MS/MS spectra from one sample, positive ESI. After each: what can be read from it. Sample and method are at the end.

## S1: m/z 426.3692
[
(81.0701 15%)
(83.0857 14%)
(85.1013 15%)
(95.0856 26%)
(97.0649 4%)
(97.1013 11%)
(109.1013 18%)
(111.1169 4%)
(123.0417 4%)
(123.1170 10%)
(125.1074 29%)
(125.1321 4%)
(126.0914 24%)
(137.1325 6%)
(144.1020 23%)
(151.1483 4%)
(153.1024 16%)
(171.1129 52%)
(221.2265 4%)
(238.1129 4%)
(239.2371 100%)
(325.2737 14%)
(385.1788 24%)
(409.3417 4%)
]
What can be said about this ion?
Level 4: C24H47N3O3 | [M+H]+. RT 11.6 min.

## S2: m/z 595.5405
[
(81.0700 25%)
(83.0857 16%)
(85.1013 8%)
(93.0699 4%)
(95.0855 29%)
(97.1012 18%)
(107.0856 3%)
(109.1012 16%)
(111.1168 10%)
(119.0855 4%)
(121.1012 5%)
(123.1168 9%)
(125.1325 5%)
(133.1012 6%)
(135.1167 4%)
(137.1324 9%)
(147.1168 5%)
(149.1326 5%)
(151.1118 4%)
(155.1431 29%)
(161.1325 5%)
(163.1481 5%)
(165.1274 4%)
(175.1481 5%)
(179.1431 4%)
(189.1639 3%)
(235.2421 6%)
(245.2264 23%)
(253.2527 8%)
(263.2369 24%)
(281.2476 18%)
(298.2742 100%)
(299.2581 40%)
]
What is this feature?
Ion formula C36H71N2O4+; adduct and structure open. RT 10.5 min.

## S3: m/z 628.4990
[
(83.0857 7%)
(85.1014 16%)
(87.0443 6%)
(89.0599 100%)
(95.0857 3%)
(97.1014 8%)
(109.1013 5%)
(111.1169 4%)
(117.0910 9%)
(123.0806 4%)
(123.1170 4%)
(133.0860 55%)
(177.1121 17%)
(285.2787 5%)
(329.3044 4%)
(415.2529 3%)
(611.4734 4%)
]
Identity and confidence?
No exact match. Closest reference: Polidocanol, CCCCCCCCCCCCOCCOCCOCCOCCOCCOCCOCCOCCOCCO ([M+NH4]+ 600.4681), shifted by +28.0313 (+C2H4). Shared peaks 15, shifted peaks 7. Formula C32H66O10, [M+NH4]+. Reads as C2H4 more (chain two carbons longer, or two methyls). The link is tentative. RT 11.3 min.

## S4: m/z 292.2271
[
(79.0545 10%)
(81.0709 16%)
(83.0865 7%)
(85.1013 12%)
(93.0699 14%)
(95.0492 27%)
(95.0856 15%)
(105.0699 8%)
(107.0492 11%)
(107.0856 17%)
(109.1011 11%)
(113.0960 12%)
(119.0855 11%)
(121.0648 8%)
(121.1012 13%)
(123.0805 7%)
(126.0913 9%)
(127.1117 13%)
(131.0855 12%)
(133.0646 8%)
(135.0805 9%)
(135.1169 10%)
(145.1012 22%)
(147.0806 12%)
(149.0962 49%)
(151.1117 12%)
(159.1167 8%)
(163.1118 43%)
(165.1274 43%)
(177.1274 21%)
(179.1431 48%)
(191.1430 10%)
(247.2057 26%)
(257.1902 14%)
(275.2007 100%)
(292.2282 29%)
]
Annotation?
Ion formula C18H30NO2+; adduct and structure open. RT 10.6 min.

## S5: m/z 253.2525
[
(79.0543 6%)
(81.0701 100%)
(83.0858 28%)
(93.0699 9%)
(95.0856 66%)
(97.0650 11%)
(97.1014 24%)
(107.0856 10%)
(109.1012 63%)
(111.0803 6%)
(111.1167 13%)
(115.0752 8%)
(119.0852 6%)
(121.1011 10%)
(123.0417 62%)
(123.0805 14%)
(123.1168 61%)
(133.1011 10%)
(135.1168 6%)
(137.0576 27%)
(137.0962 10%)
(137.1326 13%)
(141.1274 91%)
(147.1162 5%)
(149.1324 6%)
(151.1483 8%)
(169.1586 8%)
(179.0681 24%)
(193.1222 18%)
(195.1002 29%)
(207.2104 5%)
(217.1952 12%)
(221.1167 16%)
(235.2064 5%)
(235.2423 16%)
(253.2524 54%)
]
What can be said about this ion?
Ion formula C17H33O+; adduct and structure open. RT 10.5 min.

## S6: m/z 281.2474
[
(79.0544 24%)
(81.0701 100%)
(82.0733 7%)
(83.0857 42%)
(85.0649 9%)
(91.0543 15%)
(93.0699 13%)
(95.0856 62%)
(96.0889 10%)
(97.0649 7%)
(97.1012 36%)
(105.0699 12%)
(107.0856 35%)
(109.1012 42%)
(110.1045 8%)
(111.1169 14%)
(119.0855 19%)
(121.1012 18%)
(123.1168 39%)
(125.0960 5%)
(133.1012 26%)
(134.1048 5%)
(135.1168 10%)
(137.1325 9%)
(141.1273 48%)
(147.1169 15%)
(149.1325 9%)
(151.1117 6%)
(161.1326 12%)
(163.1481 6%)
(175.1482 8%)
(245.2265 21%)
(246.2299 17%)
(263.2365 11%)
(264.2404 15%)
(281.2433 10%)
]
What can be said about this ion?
Ion formula C18H33O2+; adduct and structure open. Possibly an in-source product of S2. RT 10.5 min.

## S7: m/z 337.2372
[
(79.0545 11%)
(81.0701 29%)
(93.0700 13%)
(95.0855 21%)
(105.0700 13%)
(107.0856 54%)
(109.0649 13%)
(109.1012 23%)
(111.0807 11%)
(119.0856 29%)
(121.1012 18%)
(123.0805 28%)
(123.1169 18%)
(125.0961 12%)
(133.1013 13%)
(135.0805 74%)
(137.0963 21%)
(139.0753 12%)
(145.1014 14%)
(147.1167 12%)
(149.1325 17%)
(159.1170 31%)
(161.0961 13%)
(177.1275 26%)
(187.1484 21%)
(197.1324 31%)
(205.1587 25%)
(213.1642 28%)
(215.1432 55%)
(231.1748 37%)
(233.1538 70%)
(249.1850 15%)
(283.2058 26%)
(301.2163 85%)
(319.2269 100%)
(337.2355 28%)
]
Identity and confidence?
Ion formula C20H33O4+; adduct and structure open. RT 10.3 min.

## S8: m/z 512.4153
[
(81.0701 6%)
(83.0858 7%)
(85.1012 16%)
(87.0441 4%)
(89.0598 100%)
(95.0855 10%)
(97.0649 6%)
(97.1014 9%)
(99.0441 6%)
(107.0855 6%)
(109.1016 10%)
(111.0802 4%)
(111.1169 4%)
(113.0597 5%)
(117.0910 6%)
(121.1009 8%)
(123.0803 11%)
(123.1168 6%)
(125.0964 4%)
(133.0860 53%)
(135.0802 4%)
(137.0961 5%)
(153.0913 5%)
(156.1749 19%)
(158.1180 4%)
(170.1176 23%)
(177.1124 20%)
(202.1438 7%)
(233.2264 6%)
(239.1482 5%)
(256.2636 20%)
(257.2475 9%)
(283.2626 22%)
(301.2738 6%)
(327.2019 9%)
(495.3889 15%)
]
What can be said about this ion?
Ion formula C26H58NO8+; adduct and structure open. Likely class: Organooxygen compounds. RT 10.9 min.

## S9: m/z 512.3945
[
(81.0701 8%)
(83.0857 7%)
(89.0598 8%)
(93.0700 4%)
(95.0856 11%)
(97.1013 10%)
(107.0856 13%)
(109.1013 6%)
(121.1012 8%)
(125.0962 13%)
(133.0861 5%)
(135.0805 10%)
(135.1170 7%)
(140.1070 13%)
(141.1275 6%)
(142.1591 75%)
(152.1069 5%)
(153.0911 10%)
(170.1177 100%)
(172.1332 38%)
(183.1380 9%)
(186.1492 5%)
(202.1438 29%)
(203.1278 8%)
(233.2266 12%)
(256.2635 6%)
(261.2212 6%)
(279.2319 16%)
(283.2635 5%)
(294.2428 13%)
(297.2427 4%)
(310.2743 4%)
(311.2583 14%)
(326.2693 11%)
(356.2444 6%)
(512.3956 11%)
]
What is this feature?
Ion formula C29H54NO6+; adduct and structure open. RT 10.8 min.

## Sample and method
Source given for the study: environmental samples
Mass spectrometer: Q Exactive
Preparation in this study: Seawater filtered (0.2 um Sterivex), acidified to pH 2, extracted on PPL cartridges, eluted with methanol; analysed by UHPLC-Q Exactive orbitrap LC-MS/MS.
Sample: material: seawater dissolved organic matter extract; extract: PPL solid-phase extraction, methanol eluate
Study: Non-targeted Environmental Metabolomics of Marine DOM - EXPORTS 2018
